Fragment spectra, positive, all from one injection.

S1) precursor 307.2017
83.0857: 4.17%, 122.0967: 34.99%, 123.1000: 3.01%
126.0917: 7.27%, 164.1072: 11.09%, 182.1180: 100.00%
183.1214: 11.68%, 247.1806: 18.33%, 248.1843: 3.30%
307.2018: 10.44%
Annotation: Tentative composition C17H27N2O3+. Estimated probability 0.51. tR 219 s.
Assigned peaks: 83.0857: C6H11+; 122.0967: C8H12N+ (C9H15NO3 lost); 126.0917: C7H12NO+ (C10H15NO2 lost); 164.1072: C10H14NO+ (C7H13NO2 lost); 182.1180: C10H16NO2+ (C7H11NO lost); 247.1806: C15H23N2O+ (C2H4O2 lost); 307.2018: C17H27N2O3+ (precursor)

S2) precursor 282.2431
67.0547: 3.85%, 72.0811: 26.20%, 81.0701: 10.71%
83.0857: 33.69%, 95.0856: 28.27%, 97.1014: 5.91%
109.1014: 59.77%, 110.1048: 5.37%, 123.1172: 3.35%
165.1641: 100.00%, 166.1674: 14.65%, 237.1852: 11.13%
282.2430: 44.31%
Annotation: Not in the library, but it fragments like dicyclomine (CCN(CC)CCOC(=O)C1(C2CCCCC2)CCCCC1) offset by -28.0313 = -C2H4. Likely C17H31NO2, observed as [M+H]+. The formula is firmer than the structure. tR 240 s.
Assigned peaks: 67.0547: C5H7+; 72.0811: C4H10N+; 81.0701: C6H9+; 83.0857: C6H11+ (C11H21NO2 lost); 95.0856: C7H11+ (C10H21NO2 lost); 97.1014: C7H13+ (C10H19NO2 lost); 109.1014: C8H13+ (C9H19NO2 lost); 123.1172: C9H15+ (C8H17NO2 lost); 165.1641: C12H21+ (C5H11NO2 lost); 237.1852: C15H25O2+ (C2H7N lost); 282.2430: C17H32NO2+ (precursor)

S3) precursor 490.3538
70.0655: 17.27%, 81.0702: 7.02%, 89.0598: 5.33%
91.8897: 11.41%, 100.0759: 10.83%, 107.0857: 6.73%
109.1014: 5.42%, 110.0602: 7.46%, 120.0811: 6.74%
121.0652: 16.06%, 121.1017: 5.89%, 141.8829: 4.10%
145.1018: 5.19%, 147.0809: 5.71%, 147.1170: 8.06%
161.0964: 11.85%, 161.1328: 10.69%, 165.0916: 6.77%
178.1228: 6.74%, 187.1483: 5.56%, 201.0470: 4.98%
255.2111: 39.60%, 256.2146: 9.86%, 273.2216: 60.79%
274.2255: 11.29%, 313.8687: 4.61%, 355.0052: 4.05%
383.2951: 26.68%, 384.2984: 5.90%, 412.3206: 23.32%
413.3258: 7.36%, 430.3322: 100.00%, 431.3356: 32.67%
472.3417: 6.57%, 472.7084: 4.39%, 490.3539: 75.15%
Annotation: Ion formula C29H48NO5+; adduct and structure open. Estimated probability 1.00. tR 241 s.
Assigned peaks: 70.0655: C4H8N+; 81.0702: C6H9+; 100.0759: C5H10NO+; 107.0857: C8H11+; 109.1014: C8H13+; 110.0602: C6H8NO+; 120.0811: C8H10N+; 121.0652: C8H9O+; 121.1017: C9H13+; 145.1018: C11H13+; 147.0809: C10H11O+; 147.1170: C11H15+; 161.0964: C11H13O+; 161.1328: C12H17+; 165.0916: C10H13O2+; 178.1228: C11H16NO+; 187.1483: C14H19+; 255.2111: C19H27+; 273.2216: C19H29O+; 383.2951: C26H39O2+ (C3H9NO3 lost); 412.3206: C27H42NO2+ (C2H6O3 lost); 430.3322: C27H44NO3+ (C2H4O2 lost); 472.3417: C29H46NO4+ (H2O lost); 490.3539: C29H48NO5+ (precursor)

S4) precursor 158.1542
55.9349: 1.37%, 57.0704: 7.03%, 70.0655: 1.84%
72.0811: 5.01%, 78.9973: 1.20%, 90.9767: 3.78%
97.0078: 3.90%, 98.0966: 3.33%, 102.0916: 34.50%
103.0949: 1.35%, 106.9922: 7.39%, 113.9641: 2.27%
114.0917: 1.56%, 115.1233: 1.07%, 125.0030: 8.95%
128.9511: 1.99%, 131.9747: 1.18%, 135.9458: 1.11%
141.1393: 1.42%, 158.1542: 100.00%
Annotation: Ion formula C9H20NO+; adduct and structure open. Estimated probability 1.00. tR 246 s.
Assigned peaks: 57.0704: C4H9+ (C5H11NO lost); 70.0655: C4H8N+ (C5H12O lost); 72.0811: C4H10N+ (C5H10O lost); 98.0966: C6H12N+ (C3H8O lost); 102.0916: C5H12NO+ (C4H8 lost); 114.0917: C6H12NO+ (C3H8 lost); 158.1542: C9H20NO+ (precursor)

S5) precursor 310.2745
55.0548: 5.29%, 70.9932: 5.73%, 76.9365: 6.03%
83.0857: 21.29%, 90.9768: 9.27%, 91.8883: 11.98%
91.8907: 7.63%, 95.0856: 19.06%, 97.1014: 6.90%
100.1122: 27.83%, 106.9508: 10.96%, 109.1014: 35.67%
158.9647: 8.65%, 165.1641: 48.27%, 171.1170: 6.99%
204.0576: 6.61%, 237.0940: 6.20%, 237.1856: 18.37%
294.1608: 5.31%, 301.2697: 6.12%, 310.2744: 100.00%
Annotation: Ion formula C19H36NO2+; adduct and structure open. Class: Carboxylic acids and derivatives. Estimated probability 1.00. tR 252 s.
Assigned peaks: 55.0548: C4H7+; 83.0857: C6H11+; 95.0856: C7H11+; 97.1014: C7H13+; 100.1122: C6H14N+; 109.1014: C8H13+; 165.1641: C12H21+ (C7H15NO2 lost); 237.1856: C15H25O2+ (C4H11N lost); 310.2744: C19H36NO2+ (precursor)

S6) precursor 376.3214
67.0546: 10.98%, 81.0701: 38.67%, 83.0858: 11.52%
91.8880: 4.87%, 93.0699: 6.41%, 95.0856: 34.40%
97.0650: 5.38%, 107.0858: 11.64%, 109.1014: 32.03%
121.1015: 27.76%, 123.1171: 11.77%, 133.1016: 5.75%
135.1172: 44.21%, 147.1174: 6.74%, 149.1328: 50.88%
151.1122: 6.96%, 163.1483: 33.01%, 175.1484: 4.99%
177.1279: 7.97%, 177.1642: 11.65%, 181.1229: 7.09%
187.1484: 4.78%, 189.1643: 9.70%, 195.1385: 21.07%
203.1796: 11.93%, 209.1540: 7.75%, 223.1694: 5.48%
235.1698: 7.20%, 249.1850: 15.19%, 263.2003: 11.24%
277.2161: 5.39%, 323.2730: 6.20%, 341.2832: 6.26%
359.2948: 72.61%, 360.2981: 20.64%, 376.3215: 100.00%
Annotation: Ion formula C24H42NO2+; adduct and structure open. Class: Steroids and steroid derivatives. Estimated probability 1.00. tR 254 s.
Assigned peaks: 67.0546: C5H7+; 81.0701: C6H9+; 83.0858: C6H11+; 93.0699: C7H9+; 95.0856: C7H11+; 97.0650: C6H9O+; 107.0858: C8H11+; 109.1014: C8H13+; 121.1015: C9H13+; 123.1171: C9H15+; 133.1016: C10H13+; 135.1172: C10H15+; 147.1174: C11H15+; 149.1328: C11H17+; 151.1122: C10H15O+; 163.1483: C12H19+; 175.1484: C13H19+; 177.1279: C12H17O+ (C12H25NO lost); 177.1642: C13H21+ (C11H21NO2 lost); 181.1229: C11H17O2+ (C13H25N lost); 187.1484: C14H19+ (C10H23NO2 lost); 189.1643: C14H21+ (C10H21NO2 lost); 195.1385: C12H19O2+ (C12H23N lost); 203.1796: C15H23+ (C9H19NO2 lost); 209.1540: C13H21O2+ (C11H21N lost); 223.1694: C14H23O2+ (C10H19N lost); 235.1698: C15H23O2+ (C9H19N lost); 249.1850: C16H25O2+ (C8H17N lost); 263.2003: C17H27O2+ (C7H15N lost); 277.2161: C18H29O2+ (C6H13N lost); 359.2948: C24H39O2+ (NH3 lost); 376.3215: C24H42NO2+ (precursor)

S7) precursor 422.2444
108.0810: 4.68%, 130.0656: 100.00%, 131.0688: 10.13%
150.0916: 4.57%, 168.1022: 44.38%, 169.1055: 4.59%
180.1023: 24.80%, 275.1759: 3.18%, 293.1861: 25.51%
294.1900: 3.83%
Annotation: Ion C25H32N3O3+, likely [M+H]+ of C25H31N3O3; structure open. Estimated probability 0.90. tR 255 s.
Assigned peaks: 108.0810: C7H10N+; 130.0656: C9H8N+; 150.0916: C9H12NO+; 168.1022: C9H14NO2+; 180.1023: C10H14NO2+; 293.1861: C16H25N2O3+ (C9H7N lost)

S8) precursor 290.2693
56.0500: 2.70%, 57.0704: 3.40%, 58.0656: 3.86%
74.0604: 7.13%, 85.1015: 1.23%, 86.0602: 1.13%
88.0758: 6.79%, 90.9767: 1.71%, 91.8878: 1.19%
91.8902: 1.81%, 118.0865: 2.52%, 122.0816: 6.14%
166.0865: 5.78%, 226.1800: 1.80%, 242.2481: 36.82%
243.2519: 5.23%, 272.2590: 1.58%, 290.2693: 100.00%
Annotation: Ion formula C16H36NO3+; adduct and structure open. Class: Organonitrogen compounds. Estimated probability 0.99. tR 255 s.
Assigned peaks: 56.0500: C3H6N+; 57.0704: C4H9+; 58.0656: C3H8N+; 74.0604: C3H8NO+; 88.0758: C4H10NO+; 118.0865: C5H12NO2+ (C11H24O lost); 122.0816: C4H12NO3+ (C12H24 lost); 242.2481: C15H32NO+ (CH4O2 lost); 272.2590: C16H34NO2+ (H2O lost); 290.2693: C16H36NO3+ (precursor)

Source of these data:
Organism: Homo sapiens
Mass spectrometer: Q Exactive
Preparation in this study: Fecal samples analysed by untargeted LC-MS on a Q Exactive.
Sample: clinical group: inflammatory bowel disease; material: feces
Dataset: IBD Stool Samples Metabolomics
